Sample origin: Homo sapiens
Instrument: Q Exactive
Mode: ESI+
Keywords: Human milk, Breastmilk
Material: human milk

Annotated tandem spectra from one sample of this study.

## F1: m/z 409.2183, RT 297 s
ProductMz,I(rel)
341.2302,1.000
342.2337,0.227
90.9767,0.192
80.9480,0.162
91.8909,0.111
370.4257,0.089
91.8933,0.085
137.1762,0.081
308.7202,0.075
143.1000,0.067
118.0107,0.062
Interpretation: Unassigned.

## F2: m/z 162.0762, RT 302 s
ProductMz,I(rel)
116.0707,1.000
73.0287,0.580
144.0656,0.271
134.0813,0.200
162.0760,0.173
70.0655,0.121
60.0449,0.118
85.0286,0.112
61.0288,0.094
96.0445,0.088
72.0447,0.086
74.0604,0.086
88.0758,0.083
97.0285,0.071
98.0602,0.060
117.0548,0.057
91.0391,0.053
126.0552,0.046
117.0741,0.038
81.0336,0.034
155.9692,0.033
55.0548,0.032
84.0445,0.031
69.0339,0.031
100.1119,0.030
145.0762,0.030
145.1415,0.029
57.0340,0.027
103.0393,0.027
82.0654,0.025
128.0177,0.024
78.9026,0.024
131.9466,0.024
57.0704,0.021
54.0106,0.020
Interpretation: Composition C6H12NO4+; not identified further.
Peaks:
- 60.0449 = C2H6NO+ (C4H6O3 lost)
- 61.0288 = C2H5O2+ (C4H7NO2 lost)
- 70.0655 = C4H8N+ (C2H4O4 lost)
- 72.0447 = C3H6NO+ (C3H6O3 lost)
- 73.0287 = C3H5O2+ (C3H7NO2 lost)
- 74.0604 = C3H8NO+ (C3H4O3 lost)
- 85.0286 = C4H5O2+ (C2H7NO2 lost)
- 88.0758 = C4H10NO+ (C2H2O3 lost)
- 91.0391 = C3H7O3+ (C3H5NO lost)
- 96.0445 = C5H6NO+ (CH6O3 lost)
- 97.0285 = C5H5O2+ (CH7NO2 lost)
- 98.0602 = C5H8NO+ (CH2O2 + H2O lost)
- 116.0707 = C5H10NO2+ (CH2O2 lost)
- 117.0548 = C5H9O3+ (CH3NO lost)
- 126.0552 = C6H8NO2+ (2 H2O lost)
- 134.0813 = C5H12NO3+ (CO lost)
- 144.0656 = C6H10NO3+ (H2O lost)
- 162.0760 = precursor

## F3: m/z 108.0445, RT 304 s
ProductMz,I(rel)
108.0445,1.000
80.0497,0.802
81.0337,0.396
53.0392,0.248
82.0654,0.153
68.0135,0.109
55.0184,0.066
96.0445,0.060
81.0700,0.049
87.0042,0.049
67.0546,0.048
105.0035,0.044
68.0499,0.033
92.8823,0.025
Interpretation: Composition C6H6NO+; not identified further.
Peaks:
- 53.0392 = C4H5+ (C2HNO lost)
- 55.0184 = C3H3O+ (C3H3N lost)
- 68.0135 = C3H2NO+ (C3H4 lost)
- 80.0497 = C5H6N+ (CO lost)
- 81.0337 = C5H5O+ (HCN lost)
- 108.0445 = precursor

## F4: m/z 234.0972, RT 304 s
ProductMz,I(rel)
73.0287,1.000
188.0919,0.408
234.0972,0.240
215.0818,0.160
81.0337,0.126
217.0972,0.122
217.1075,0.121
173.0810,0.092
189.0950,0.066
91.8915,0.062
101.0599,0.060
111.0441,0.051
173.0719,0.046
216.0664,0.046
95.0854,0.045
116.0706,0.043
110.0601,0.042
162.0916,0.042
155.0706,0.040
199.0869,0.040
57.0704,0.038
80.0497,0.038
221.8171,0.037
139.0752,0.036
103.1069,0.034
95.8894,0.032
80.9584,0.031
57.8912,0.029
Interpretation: Composition C9H16NO6+; not identified further.
Candidates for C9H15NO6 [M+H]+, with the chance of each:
- 2-[bis(2-formyloxyethyl)amino]ethyl formate, O=COCCN(CCOC=O)CCOC=O (17%)
- 2-[(1-carboxy-2-methylpropyl)amino]butanedioic acid, CC(C)C(NC(CC(=O)O)C(=O)O)C(=O)O (4%)
- 2-[[(1S)-1-carboxyethyl]amino]hexanedioic acid, CC(NC(CCCC(=O)O)C(=O)O)C(=O)O (3%)
- none of these (76%)
Peaks:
- 73.0287 = C3H5O2+ (C6H11NO4 lost)
- 81.0337 = C5H5O+ (C4H11NO5 lost)
- 95.0854 = C7H11+ (C2H5NO6 lost)
- 101.0599 = C5H9O2+ (C4H7NO4 lost)
- 110.0601 = C6H8NO+ (C3H8O5 lost)
- 111.0441 = C6H7O2+ (C3H9NO4 lost)
- 116.0706 = C5H10NO2+ (C4H6O4 lost)
- 155.0706 = C8H11O3+ (CH5NO3 lost)
- 173.0810 = C8H13O4+ (CH3NO2 lost)
- 188.0919 = C8H14NO4+ (CH2O2 lost)
- 234.0972 = precursor

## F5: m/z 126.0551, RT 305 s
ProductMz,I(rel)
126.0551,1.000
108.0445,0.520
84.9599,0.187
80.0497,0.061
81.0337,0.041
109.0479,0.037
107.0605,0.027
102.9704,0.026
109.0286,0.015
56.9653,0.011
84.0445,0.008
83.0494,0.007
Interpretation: C6H8NO2+; most likely C6H7NO2 as [M+H]+. No structure assigned. Class: Phenols.
Candidates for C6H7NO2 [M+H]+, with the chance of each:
- 4-aminobenzene-1,3-diol, Nc1ccc(O)cc1O (11%)
- 4-Aminocatechol, Nc1ccc(O)c(O)c1 (11%)
- 3-aminobenzene-1,2-diol, Nc1cccc(O)c1O (7%)
- 2-aminobenzene-1,3-diol, Nc1c(O)cccc1O (5%)
- aminohydroquinone, Nc1cc(O)ccc1O (4%)
- none of these (62%)
Peaks:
- 80.0497 = C5H6N+ (CH2O2 lost)
- 81.0337 = C5H5O+ (CH3NO lost)
- 108.0445 = C6H6NO+ (H2O lost)
- 126.0551 = precursor

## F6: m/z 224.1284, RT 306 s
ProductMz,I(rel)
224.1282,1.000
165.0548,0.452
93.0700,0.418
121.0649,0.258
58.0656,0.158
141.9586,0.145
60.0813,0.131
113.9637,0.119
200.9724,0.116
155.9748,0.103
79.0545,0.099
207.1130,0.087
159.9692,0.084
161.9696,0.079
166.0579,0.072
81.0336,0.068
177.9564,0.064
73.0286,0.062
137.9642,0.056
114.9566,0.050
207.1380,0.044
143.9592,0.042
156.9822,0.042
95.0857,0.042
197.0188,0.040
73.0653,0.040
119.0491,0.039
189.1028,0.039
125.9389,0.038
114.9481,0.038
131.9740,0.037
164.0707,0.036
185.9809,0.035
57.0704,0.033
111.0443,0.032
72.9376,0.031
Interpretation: Composition C12H18NO3+; not identified further.
Peaks:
- 57.0704 = C4H9+ (C8H9NO3 lost)
- 58.0656 = C3H8N+ (C9H10O3 lost)
- 60.0813 = C3H10N+ (C9H8O3 lost)
- 73.0286 = C3H5O2+ (C9H13NO lost)
- 73.0653 = C4H9O+ (C8H9NO2 lost)
- 79.0545 = C6H7+ (C6H11NO3 lost)
- 81.0336 = C5H5O+ (C7H13NO2 lost)
- 93.0700 = C7H9+ (C5H9NO3 lost)
- 95.0857 = C7H11+ (C5H7NO3 lost)
- 111.0443 = C6H7O2+ (C6H11NO lost)
- 119.0491 = C8H7O+ (C4H11NO2 lost)
- 121.0649 = C8H9O+ (C4H9NO2 lost)
- 164.0707 = C9H10NO2+ (C3H8O lost)
- 165.0548 = C9H9O3+ (C3H9N lost)
- 224.1282 = precursor

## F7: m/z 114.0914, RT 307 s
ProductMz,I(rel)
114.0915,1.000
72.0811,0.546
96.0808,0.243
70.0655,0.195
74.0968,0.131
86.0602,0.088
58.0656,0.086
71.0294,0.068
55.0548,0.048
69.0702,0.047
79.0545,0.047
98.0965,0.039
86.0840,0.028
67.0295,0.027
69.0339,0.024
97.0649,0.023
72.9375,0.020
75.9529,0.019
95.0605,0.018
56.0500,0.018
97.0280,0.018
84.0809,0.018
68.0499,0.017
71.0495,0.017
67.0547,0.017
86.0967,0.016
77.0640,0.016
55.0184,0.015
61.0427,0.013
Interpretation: Composition C6H12NO+; not identified further.
Peaks:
- 55.0548 = C4H7+ (C2H5NO lost)
- 58.0656 = C3H8N+ (C3H4O lost)
- 69.0339 = C4H5O+ (C2H7N lost)
- 69.0702 = C5H9+ (CH3NO lost)
- 70.0655 = C4H8N+ (C2H4O lost)
- 72.0811 = C4H10N+ (C2H2O lost)
- 79.0545 = C6H7+ (H2O + NH3 lost)
- 86.0602 = C4H8NO+ (C2H4 lost)
- 96.0808 = C6H10N+ (H2O lost)
- 97.0649 = C6H9O+ (NH3 lost)
- 114.0915 = precursor

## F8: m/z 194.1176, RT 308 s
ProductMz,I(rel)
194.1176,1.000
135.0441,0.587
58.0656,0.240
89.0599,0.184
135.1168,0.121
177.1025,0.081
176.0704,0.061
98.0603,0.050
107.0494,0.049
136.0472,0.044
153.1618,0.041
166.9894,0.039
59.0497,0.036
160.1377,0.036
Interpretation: Composition C11H16NO2+; not identified further.
Candidates, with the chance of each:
- (3-carboxyphenyl)methyl-trimethylazanium, C[N+](C)(C)Cc1cccc(C(=O)O)c1 as [M]+ (22%)
- (4-carboxyphenyl)methyl-trimethylazanium, C[N+](C)(C)Cc1ccc(C(=O)O)cc1 as [M]+ (17%)
- 1,3-Benzodioxolylbutanamine, CCC(N)Cc1ccc2c(c1)OCO2 as [M+H]+ (11%)
- C[N+](C)(C)CC(=O)c1ccc(O)cc1 as [M]+ (in silico) (3%)
- none of these (47%)
Peaks:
- 58.0656 = C3H8N+ (C8H8O2 lost)
- 59.0497 = C3H7O+ (C8H9NO lost)
- 98.0603 = C5H8NO+ (C6H8O lost)
- 107.0494 = C7H7O+ (C4H9NO lost)
- 135.0441 = C8H7O2+ (C3H9N lost)
- 135.1168 = C10H15+ (CHNO2 lost)
- 194.1176 = precursor

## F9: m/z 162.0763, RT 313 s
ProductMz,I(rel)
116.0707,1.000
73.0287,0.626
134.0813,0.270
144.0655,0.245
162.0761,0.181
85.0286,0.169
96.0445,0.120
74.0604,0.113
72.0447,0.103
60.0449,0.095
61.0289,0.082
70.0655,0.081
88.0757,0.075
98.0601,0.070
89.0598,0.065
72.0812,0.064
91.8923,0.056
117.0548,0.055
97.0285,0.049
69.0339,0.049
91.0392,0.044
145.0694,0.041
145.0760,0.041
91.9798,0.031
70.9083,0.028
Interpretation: Composition C6H12NO4+; not identified further.
Peaks:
- 60.0449 = C2H6NO+ (C4H6O3 lost)
- 61.0289 = C2H5O2+ (C4H7NO2 lost)
- 69.0339 = C4H5O+ (C2H7NO3 lost)
- 70.0655 = C4H8N+ (C2H4O4 lost)
- 72.0447 = C3H6NO+ (C3H6O3 lost)
- 72.0812 = C4H10N+ (C2H2O4 lost)
- 73.0287 = C3H5O2+ (C3H7NO2 lost)
- 74.0604 = C3H8NO+ (C3H4O3 lost)
- 85.0286 = C4H5O2+ (C2H7NO2 lost)
- 88.0757 = C4H10NO+ (C2H2O3 lost)
- 89.0598 = C4H9O2+ (C2H3NO2 lost)
- 91.0392 = C3H7O3+ (C3H5NO lost)
- 96.0445 = C5H6NO+ (CH6O3 lost)
- 97.0285 = C5H5O2+ (CH7NO2 lost)
- 98.0601 = C5H8NO+ (CH2O2 + H2O lost)
- 116.0707 = C5H10NO2+ (CH2O2 lost)
- 117.0548 = C5H9O3+ (CH3NO lost)
- 134.0813 = C5H12NO3+ (CO lost)
- 144.0655 = C6H10NO3+ (H2O lost)
- 162.0761 = precursor

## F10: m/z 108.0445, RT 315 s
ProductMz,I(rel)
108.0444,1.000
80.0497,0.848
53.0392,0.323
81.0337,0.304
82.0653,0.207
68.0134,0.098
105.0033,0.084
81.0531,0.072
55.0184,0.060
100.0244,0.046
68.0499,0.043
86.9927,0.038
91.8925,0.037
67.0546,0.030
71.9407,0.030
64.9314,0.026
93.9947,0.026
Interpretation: Composition C6H6NO+; not identified further.
Candidates, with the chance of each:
- 3-amino-4-hydroxycyclohexa-2,5-dien-1-one, NC1=CC(=O)C=CC1O as [M+H-H2O]+ (9%)
- Pyridine-3-carbaldehyde, O=Cc1cccnc1 as [M+H]+ (5%)
- none of these (86%)
Peaks:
- 53.0392 = C4H5+ (C2HNO lost)
- 55.0184 = C3H3O+ (C3H3N lost)
- 68.0134 = C3H2NO+ (C3H4 lost)
- 80.0497 = C5H6N+ (CO lost)
- 81.0337 = C5H5O+ (HCN lost)
- 108.0444 = precursor

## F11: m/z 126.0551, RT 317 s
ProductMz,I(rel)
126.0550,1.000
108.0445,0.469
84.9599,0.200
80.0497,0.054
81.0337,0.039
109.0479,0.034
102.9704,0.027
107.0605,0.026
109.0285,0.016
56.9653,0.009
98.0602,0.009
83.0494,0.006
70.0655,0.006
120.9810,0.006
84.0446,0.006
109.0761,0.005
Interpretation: C6H8NO2+; most likely C6H7NO2 as [M+H]+. No structure assigned.
Candidates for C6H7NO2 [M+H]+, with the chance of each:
- 4-aminobenzene-1,3-diol, Nc1ccc(O)cc1O (11%)
- 4-Aminocatechol, Nc1ccc(O)c(O)c1 (11%)
- 3-aminobenzene-1,2-diol, Nc1cccc(O)c1O (7%)
- 2-aminobenzene-1,3-diol, Nc1c(O)cccc1O (5%)
- aminohydroquinone, Nc1cc(O)ccc1O (4%)
- none of these (62%)
Peaks:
- 80.0497 = C5H6N+ (CH2O2 lost)
- 81.0337 = C5H5O+ (CH3NO lost)
- 108.0445 = C6H6NO+ (H2O lost)
- 126.0550 = precursor

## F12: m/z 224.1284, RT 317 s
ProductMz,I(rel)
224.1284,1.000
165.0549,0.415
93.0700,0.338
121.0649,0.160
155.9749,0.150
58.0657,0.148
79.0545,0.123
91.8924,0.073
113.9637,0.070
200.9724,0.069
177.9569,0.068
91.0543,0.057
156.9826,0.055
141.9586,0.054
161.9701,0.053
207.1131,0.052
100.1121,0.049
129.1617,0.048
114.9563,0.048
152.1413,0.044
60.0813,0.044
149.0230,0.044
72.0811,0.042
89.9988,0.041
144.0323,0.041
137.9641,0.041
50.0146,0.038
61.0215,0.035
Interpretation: Composition C12H18NO3+; not identified further.
Peaks:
- 58.0657 = C3H8N+ (C9H10O3 lost)
- 60.0813 = C3H10N+ (C9H8O3 lost)
- 72.0811 = C4H10N+ (C8H8O3 lost)
- 79.0545 = C6H7+ (C6H11NO3 lost)
- 91.0543 = C7H7+ (C5H11NO3 lost)
- 93.0700 = C7H9+ (C5H9NO3 lost)
- 100.1121 = C6H14N+ (C6H4O3 lost)
- 121.0649 = C8H9O+ (C4H9NO2 lost)
- 165.0549 = C9H9O3+ (C3H9N lost)
- 224.1284 = precursor

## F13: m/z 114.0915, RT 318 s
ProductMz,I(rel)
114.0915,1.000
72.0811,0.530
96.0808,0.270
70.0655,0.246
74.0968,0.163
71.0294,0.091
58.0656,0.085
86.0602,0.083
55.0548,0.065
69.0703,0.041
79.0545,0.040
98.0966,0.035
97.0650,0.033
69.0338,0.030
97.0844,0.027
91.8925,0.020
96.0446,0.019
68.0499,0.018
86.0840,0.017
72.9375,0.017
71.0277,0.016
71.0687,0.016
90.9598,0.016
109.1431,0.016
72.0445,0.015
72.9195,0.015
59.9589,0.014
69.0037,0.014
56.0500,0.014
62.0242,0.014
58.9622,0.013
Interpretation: Composition C6H12NO+; not identified further.
Peaks:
- 55.0548 = C4H7+ (C2H5NO lost)
- 58.0656 = C3H8N+ (C3H4O lost)
- 69.0338 = C4H5O+ (C2H7N lost)
- 69.0703 = C5H9+ (CH3NO lost)
- 70.0655 = C4H8N+ (C2H4O lost)
- 72.0811 = C4H10N+ (C2H2O lost)
- 79.0545 = C6H7+ (H2O + NH3 lost)
- 86.0602 = C4H8NO+ (C2H4 lost)
- 96.0808 = C6H10N+ (H2O lost)
- 97.0650 = C6H9O+ (NH3 lost)
- 114.0915 = precursor

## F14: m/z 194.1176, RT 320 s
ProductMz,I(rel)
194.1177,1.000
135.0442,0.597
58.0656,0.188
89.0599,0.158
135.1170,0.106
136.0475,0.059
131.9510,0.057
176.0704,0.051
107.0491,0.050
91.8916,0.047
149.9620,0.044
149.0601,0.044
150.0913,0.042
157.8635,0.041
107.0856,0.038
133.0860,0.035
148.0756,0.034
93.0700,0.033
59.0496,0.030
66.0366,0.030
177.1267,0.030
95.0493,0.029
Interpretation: Composition C11H16NO2+; not identified further.
Candidates, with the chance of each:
- (3-carboxyphenyl)methyl-trimethylazanium, C[N+](C)(C)Cc1cccc(C(=O)O)c1 as [M]+ (22%)
- (4-carboxyphenyl)methyl-trimethylazanium, C[N+](C)(C)Cc1ccc(C(=O)O)cc1 as [M]+ (17%)
- 1,3-Benzodioxolylbutanamine, CCC(N)Cc1ccc2c(c1)OCO2 as [M+H]+ (11%)
- C[N+](C)(C)CC(=O)c1ccc(O)cc1 as [M]+ (in silico) (3%)
- none of these (47%)
Peaks:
- 58.0656 = C3H8N+ (C8H8O2 lost)
- 59.0496 = C3H7O+ (C8H9NO lost)
- 93.0700 = C7H9+ (C4H7NO2 lost)
- 95.0493 = C6H7O+ (C5H9NO lost)
- 107.0491 = C7H7O+ (C4H9NO lost)
- 107.0856 = C8H11+ (C3H5NO2 lost)
- 135.0442 = C8H7O2+ (C3H9N lost)
- 135.1170 = C10H15+ (CHNO2 lost)
- 148.0756 = C9H10NO+ (C2H6O lost)
- 149.0601 = C9H9O2+ (C2H7N lost)
- 150.0913 = C9H12NO+ (C2H4O lost)
- 194.1177 = precursor

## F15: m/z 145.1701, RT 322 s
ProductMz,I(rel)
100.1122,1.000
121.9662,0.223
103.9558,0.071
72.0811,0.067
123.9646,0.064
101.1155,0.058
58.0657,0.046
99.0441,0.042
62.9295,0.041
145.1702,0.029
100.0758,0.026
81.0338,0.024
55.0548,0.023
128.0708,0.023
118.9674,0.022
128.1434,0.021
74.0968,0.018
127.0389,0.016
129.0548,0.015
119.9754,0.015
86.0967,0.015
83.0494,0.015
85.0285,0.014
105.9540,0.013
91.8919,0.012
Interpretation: C8H21N2+; most likely C8H20N2 as [M+H]+. No structure assigned.
Candidates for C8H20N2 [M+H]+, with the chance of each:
- N,N'-diethylbutane-1,4-diamine, CCNCCCCNCC (32%)
- none of these (68%)
Peaks:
- 58.0657 = C3H8N+ (C5H13N lost)
- 72.0811 = C4H10N+ (C4H11N lost)
- 100.1122 = C6H14N+ (C2H7N lost)
- 145.1702 = precursor

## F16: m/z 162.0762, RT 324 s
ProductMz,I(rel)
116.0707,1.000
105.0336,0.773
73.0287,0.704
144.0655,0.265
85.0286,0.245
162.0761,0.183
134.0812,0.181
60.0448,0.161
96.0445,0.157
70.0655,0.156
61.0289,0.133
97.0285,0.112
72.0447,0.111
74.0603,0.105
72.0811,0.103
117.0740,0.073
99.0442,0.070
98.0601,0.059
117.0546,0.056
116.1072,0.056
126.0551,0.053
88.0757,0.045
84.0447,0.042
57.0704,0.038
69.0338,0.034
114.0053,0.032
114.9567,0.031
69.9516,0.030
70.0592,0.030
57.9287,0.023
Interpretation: Composition C6H12NO4+; not identified further.
Peaks:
- 60.0448 = C2H6NO+ (C4H6O3 lost)
- 61.0289 = C2H5O2+ (C4H7NO2 lost)
- 70.0655 = C4H8N+ (C2H4O4 lost)
- 72.0447 = C3H6NO+ (C3H6O3 lost)
- 72.0811 = C4H10N+ (C2H2O4 lost)
- 73.0287 = C3H5O2+ (C3H7NO2 lost)
- 74.0603 = C3H8NO+ (C3H4O3 lost)
- 84.0447 = C4H6NO+ (C2H6O3 lost)
- 85.0286 = C4H5O2+ (C2H7NO2 lost)
- 88.0757 = C4H10NO+ (C2H2O3 lost)
- 96.0445 = C5H6NO+ (CH6O3 lost)
- 97.0285 = C5H5O2+ (CH7NO2 lost)
- 98.0601 = C5H8NO+ (CH2O2 + H2O lost)
- 99.0442 = C5H7O2+ (CH5NO2 lost)
- 116.0707 = C5H10NO2+ (CH2O2 lost)
- 117.0546 = C5H9O3+ (CH3NO lost)
- 126.0551 = C6H8NO2+ (2 H2O lost)
- 134.0812 = C5H12NO3+ (CO lost)
- 144.0655 = C6H10NO3+ (H2O lost)
- 162.0761 = precursor

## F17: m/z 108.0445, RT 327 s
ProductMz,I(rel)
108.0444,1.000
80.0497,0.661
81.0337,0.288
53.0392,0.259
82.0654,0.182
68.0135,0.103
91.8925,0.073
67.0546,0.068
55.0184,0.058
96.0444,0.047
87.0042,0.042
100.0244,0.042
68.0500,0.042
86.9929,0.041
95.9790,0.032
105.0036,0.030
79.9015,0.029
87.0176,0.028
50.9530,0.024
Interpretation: Composition C6H6NO+; not identified further.
Candidates, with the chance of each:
- 3-amino-4-hydroxycyclohexa-2,5-dien-1-one, NC1=CC(=O)C=CC1O as [M+H-H2O]+ (9%)
- Pyridine-3-carbaldehyde, O=Cc1cccnc1 as [M+H]+ (5%)
- none of these (86%)
Peaks:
- 53.0392 = C4H5+ (C2HNO lost)
- 55.0184 = C3H3O+ (C3H3N lost)
- 68.0135 = C3H2NO+ (C3H4 lost)
- 80.0497 = C5H6N+ (CO lost)
- 81.0337 = C5H5O+ (HCN lost)
- 108.0444 = precursor

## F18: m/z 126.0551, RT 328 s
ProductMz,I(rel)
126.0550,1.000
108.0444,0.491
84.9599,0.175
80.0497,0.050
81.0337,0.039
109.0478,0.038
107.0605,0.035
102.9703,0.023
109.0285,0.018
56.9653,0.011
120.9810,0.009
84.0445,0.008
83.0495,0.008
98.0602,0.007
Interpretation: C6H8NO2+; most likely C6H7NO2 as [M+H]+. No structure assigned.
Candidates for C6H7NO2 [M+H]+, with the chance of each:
- 4-aminobenzene-1,3-diol, Nc1ccc(O)cc1O (11%)
- 4-Aminocatechol, Nc1ccc(O)c(O)c1 (11%)
- 3-aminobenzene-1,2-diol, Nc1cccc(O)c1O (7%)
- 2-aminobenzene-1,3-diol, Nc1c(O)cccc1O (5%)
- aminohydroquinone, Nc1cc(O)ccc1O (4%)
- none of these (62%)
Peaks:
- 80.0497 = C5H6N+ (CH2O2 lost)
- 81.0337 = C5H5O+ (CH3NO lost)
- 108.0444 = C6H6NO+ (H2O lost)
- 126.0550 = precursor
